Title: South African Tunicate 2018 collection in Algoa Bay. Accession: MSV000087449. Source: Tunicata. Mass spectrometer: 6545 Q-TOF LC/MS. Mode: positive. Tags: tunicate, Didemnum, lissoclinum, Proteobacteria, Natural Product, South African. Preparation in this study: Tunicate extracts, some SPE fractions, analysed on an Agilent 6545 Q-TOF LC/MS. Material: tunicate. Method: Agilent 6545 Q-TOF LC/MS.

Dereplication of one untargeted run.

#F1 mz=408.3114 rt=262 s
57.070 -- 6 = C4H9+; 71.086 -- 5 = C5H11+; 72.045 -- 5 = C3H6NO+; 75.045 -- 13 = C3H7O2+; 152.070 -- 12 = C8H10NO2+; 222.150 -- 7 = C13H20NO2+; 356.223 -- 8; 362.305 -- 100 = C23H40NO2+ (loss of CH2O2); 363.309 -- 32; 390.299 -- 7 = C24H40NO3+ (loss of H2O); 408.310 -- 20 = precursor
Result: Ion C24H42NO4+, likely [M+H]+ of C24H41NO4; structure open.
Structure candidates for C24H41NO4 [M+H]+, most likely first: 12% CCCCCCCCCCCCCCCNC(Cc1ccc(O)c(O)c1)C(=O)O; 88% not listed

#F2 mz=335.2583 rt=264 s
67.054 -- 16 = C5H7+; 69.070 -- 37 = C5H9+; 93.070 -- 22 = C7H9+; 97.065 -- 23 = C6H9O+; 109.064 -- 100 = C7H9O+; 133.100 -- 20 = C10H13+; 135.116 -- 15 = C10H15+; 147.115 -- 18; 165.127 -- 18 = C11H17O+; 219.175 -- 16 = C15H23O+; 261.184 -- 16 = C17H25O2+ (loss of C4H10O); 279.195 -- 89 = C17H27O3+ (loss of C4H8); 317.249 -- 34 = C21H33O2+ (loss of H2O); 335.259 -- 100 = precursor
Result: Ion formula C21H35O3+; adduct and structure open.

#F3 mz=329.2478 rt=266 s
55.055 -- 49 = C4H7+; 67.055 -- 58 = C5H7+; 81.069 -- 40 = C6H9+; 83.086 -- 48 = C6H11+; 91.055 -- 78 = C7H7+; 109.102 -- 49 = C8H13+; 117.069 -- 74 = C9H9+; 119.085 -- 82 = C9H11+; 131.085 -- 100 = C10H11+; 145.102 -- 61 = C11H13+; 157.099 -- 53; 171.117 -- 70 = C13H15+; 235.168 -- 35 = C15H23O2+ (loss of C7H10); 329.247 -- 96 = precursor
Result: Ion formula C22H33O2+; adduct and structure open.

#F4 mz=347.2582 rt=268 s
55.054 -- 26 = C4H7+; 73.065 -- 13 = C4H9O+; 79.055 -- 21 = C6H7+; 83.085 -- 12 = C6H11+; 91.054 -- 12 = C7H7+; 93.068 -- 13; 95.084 -- 15; 105.070 -- 12 = C8H9+; 107.087 -- 15; 123.080 -- 22 = C8H11O+; 135.080 -- 100 = C9H11O+; 149.096 -- 17 = C10H13O+; 177.128 -- 9 = C12H17O+; 179.140 -- 12
Result: Ion formula C22H35O3+; adduct and structure open.
Structure candidates, most likely first: 9% misoprostol, CCCCC(C)(O)CC=CC1C(O)CC(=O)C1CCCCCCC(=O)OC as [M+H-2H2O]+; 7% CCCCC(C)(O)CC=CC1C=CC(=O)C1CCCCCCC(=O)OC as [M+H-H2O]+; 6% CCOCC12C(=CC(=O)CC1C)CCC1C3CCC(O)C3(C)CCC12 as [M+H]+; 78% not listed

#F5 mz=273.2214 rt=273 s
71.085 -- 11 = C5H11+; 81.071 -- 16; 85.064 -- 100 = C5H9O+; 97.063 -- 12; 109.099 -- 17; 119.085 -- 16 = C9H11+; 135.080 -- 13 = C9H11O+; 151.146 -- 11; 159.116 -- 20 = C12H15+; 173.094 -- 13; 199.148 -- 17 = C15H19+ (loss of C4H10O); 216.162 -- 11; 231.208 -- 13; 256.261 -- 12
Result: Ion formula C19H29O+; adduct and structure open.

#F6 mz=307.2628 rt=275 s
55.054 -- 68 = C4H7+; 67.054 -- 87 = C5H7+; 81.069 -- 100 = C6H9+; 83.085 -- 16 = C6H11+; 91.053 -- 15; 95.085 -- 66 = C7H11+; 96.089 -- 15; 109.100 -- 48 = C8H13+; 110.103 -- 17; 147.080 -- 15 = C10H11O+; 151.110 -- 13; 159.116 -- 14 = C12H15+; 189.088 -- 20; 191.180 -- 16 = C14H23+
Result: Ion formula C20H35O2+; adduct and structure open.

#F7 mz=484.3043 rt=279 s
57.034 -- 24 = C3H5O+; 57.071 -- 23 = C4H9+; 71.086 -- 62 = C5H11+; 75.044 -- 89 = C3H7O2+; 85.102 -- 29 = C6H13+; 88.039 -- 77 = C3H6NO2+; 98.983 -- 24 = H4O4P+; 106.050 -- 100 = C3H8NO3+; 148.001 -- 23; 155.010 -- 67 = C3H8O5P+; 173.019 -- 26; 299.294 -- 28 = C19H39O2+; 379.260 -- 25 = C19H40O5P+; 397.273 -- 17
Result: Lipid LPS O-16:0 (C22H46NO8P, [M+H]+); chains and positions are not fixed.

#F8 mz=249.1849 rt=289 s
93.069 -- 23 = C7H9+; 95.049 -- 38 = C6H7O+; 99.044 -- 9 = C5H7O2+; 107.086 -- 9 = C8H11+; 109.098 -- 6; 112.972 -- 10; 121.065 -- 9 = C8H9O+; 123.045 -- 10 = C7H7O2+; 151.147 -- 6; 183.113 -- 6; 193.122 -- 11 = C12H17O2+ (loss of C4H8); 209.132 -- 6; 237.155 -- 7; 249.185 -- 100 = precursor
Result: Ion formula C16H25O2+; adduct and structure open.

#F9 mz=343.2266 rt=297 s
55.018 -- 100 = C3H3O+; 55.055 -- 16 = C4H7+; 67.055 -- 11 = C5H7+; 69.070 -- 17 = C5H9+; 79.053 -- 10 = C6H7+; 81.070 -- 17 = C6H9+; 83.048 -- 9 = C5H7O+; 91.054 -- 40 = C7H7+; 93.070 -- 13 = C7H9+; 97.066 -- 8 = C6H9O+; 117.071 -- 11; 135.081 -- 14 = C9H11O+; 143.087 -- 11; 144.093 -- 10 = C11H12+•
Result: Ion formula C22H31O3+; adduct and structure open.
Structure candidates for C22H32O4 [M+H-H2O]+, most likely first: 16% Iloprost, CC#CCC(C)C(O)C=CC1C(O)CC2CC(=CCCCC(=O)O)CC21; 84% not listed

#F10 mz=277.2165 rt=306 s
51.023 -- 7 = C4H3+; 53.038 -- 12 = C4H5+; 55.017 -- 7; 55.055 -- 45 = C4H7+; 65.039 -- 17 = C5H5+; 67.054 -- 62 = C5H7+; 77.039 -- 96 = C6H5+; 78.043 -- 6; 79.054 -- 72 = C6H7+; 81.071 -- 27 = C6H9+; 91.054 -- 100 = C7H7+; 92.057 -- 12; 93.070 -- 21 = C7H9+; 105.070 -- 17 = C8H9+
Result: Ion C18H29O2+, likely [M+H]+ of C18H28O2; structure open. Class: Fatty Acyls.

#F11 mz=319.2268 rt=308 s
53.039 -- 19 = C4H5+; 55.018 -- 62 = C3H3O+; 55.054 -- 37 = C4H7+; 65.038 -- 9 = C5H5+; 66.042 -- 15; 67.054 -- 18 = C5H7+; 69.071 -- 27 = C5H9+; 77.039 -- 53 = C6H5+; 79.054 -- 35 = C6H7+; 81.070 -- 22 = C6H9+; 91.054 -- 100 = C7H7+; 105.070 -- 16 = C8H9+; 128.061 -- 10 = C10H8+•; 135.080 -- 13 = C9H11O+
Result: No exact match. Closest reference: Dihydrotestosterone, CC12CCC3C(CCC4CC(=O)CCC43C)C1CCC2O ([M+H]+ 291.2319), shifted by +27.9949 (+CO). That gives C20H30O3 ([M+H]+). The scaffold is a hypothesis.

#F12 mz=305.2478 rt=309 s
53.039 -- 28 = C4H5+; 55.054 -- 84 = C4H7+; 57.069 -- 28 = C4H9+; 67.054 -- 50 = C5H7+; 69.070 -- 43 = C5H9+; 79.054 -- 27 = C6H7+; 81.033 -- 22 = C5H5O+; 81.069 -- 40; 83.049 -- 21 = C5H7O+; 83.085 -- 21 = C6H11+; 93.069 -- 68 = C7H9+; 95.049 -- 41 = C6H7O+; 105.069 -- 38 = C8H9+; 109.064 -- 100 = C7H9O+
Result: Ion formula C20H33O2+; adduct and structure open.
